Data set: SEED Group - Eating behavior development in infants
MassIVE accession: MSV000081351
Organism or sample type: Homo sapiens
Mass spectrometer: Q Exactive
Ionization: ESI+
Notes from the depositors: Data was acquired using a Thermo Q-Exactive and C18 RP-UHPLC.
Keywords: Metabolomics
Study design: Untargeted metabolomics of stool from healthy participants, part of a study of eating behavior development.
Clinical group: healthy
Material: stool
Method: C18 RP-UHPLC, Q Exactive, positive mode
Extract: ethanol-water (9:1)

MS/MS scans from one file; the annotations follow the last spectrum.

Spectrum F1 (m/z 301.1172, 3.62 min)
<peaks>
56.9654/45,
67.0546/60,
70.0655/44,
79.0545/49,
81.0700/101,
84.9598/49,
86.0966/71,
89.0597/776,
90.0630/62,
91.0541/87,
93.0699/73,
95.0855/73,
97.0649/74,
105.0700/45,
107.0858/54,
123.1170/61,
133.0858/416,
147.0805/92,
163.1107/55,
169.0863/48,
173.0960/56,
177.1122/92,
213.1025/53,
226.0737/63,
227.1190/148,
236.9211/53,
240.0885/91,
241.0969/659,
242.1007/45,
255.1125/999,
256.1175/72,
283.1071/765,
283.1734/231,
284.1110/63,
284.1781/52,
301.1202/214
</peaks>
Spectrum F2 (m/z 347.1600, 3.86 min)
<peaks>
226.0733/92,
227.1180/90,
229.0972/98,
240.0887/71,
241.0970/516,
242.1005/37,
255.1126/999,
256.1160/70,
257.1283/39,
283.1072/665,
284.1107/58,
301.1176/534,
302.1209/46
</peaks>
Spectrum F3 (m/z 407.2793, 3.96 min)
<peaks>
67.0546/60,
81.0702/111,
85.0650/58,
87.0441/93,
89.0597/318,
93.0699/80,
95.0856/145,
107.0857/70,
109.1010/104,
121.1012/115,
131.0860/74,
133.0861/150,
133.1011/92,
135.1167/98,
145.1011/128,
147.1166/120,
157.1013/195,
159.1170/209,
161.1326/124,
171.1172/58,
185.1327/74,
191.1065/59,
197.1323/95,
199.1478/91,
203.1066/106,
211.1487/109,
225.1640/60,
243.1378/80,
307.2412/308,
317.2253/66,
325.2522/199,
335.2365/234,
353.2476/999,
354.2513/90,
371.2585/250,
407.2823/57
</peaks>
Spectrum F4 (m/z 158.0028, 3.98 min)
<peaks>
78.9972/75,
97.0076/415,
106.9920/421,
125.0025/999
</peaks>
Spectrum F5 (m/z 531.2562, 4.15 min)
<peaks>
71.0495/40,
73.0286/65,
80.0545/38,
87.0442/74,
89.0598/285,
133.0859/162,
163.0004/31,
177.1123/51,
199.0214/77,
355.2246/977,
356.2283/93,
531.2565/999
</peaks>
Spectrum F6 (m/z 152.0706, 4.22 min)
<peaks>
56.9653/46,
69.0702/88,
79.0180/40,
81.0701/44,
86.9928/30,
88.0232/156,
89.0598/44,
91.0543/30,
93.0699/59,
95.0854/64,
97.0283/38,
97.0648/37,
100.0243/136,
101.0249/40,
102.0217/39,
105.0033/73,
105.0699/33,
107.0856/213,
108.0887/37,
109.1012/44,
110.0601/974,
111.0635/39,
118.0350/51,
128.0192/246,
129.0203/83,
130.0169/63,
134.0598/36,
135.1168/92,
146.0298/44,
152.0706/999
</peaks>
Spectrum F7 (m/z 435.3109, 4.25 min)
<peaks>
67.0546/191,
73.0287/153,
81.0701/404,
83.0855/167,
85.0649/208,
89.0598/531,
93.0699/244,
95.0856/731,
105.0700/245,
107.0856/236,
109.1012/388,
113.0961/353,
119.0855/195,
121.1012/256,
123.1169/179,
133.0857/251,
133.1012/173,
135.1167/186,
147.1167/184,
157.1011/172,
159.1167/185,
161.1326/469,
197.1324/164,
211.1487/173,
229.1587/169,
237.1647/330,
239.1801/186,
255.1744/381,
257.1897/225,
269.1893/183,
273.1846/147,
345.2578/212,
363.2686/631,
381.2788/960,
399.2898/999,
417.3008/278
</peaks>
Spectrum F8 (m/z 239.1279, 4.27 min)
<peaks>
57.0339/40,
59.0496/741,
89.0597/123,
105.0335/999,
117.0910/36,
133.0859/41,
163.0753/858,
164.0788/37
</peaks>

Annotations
F1 (301.1172): The ion is C16H17N2O4+.
F2 (347.1600): C18H23N2O5+; most likely C18H22N2O5 as [M+H]+. No structure assigned.
F3 (407.2793): Formula C24H38O5, ion [M+H]+. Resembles 3-alpha-7-beta-12-keto (CC(CCC(=O)O)C1CCC2C3C(O)CC4CC(O)CCC4(C)C3CC(=O)C12C) but not peak for peak; possibly an isomer.
F4 (158.0028): No annotation.
F5 (531.2562): C27H40NaO9+; most likely C27H40O9 as [M+Na]+. No structure assigned.
Structure candidates for C27H40O9 [M+Na]+, most likely first: CC12CCC(O)CC1=CCC1C2CCC2(C)C(C(=O)COC3OC(C(=O)O)C(O)C(O)C3O)CCC12, p=0.39; CC(=O)C1(O)CCC2C3CCC4CC(OC5OC(C(=O)O)C(O)C(O)C5O)=CCC4(C)C3CCC21C, p=0.04; something else, p=0.57
F6 (152.0706): C8H10NO2+; most likely C8H9NO2 as [M+H]+. No structure assigned.
Structure candidates for C8H9NO2 [M+H]+, most likely first: Acetaminophen, CC(=O)Nc1ccc(O)cc1, p=0.26; 3-Acetamidophenol, CC(=O)Nc1cccc(O)c1, p=0.21; N-[(E)-2-(furan-3-yl)ethenyl]acetamide, CC(=O)NC=Cc1ccoc1, p=0.19; something else, p=0.34
F7 (435.3109): The ion is C26H43O5+. Likely class: Steroids and steroid derivatives.
F8 (239.1279): C13H19O4+; most likely C13H18O4 as [M+H]+. No structure assigned.
Structure candidates for C13H18O4 [M+H]+, most likely first: 2-[2-(2-methoxyethoxy)ethoxy]-1-phenylethanone, COCCOCCOCC(=O)c1ccccc1, p=0.14; 1-(2-hydroxypropoxy)propan-2-yl benzoate, CC(O)COCC(C)OC(=O)c1ccccc1, p=0.09; something else, p=0.77
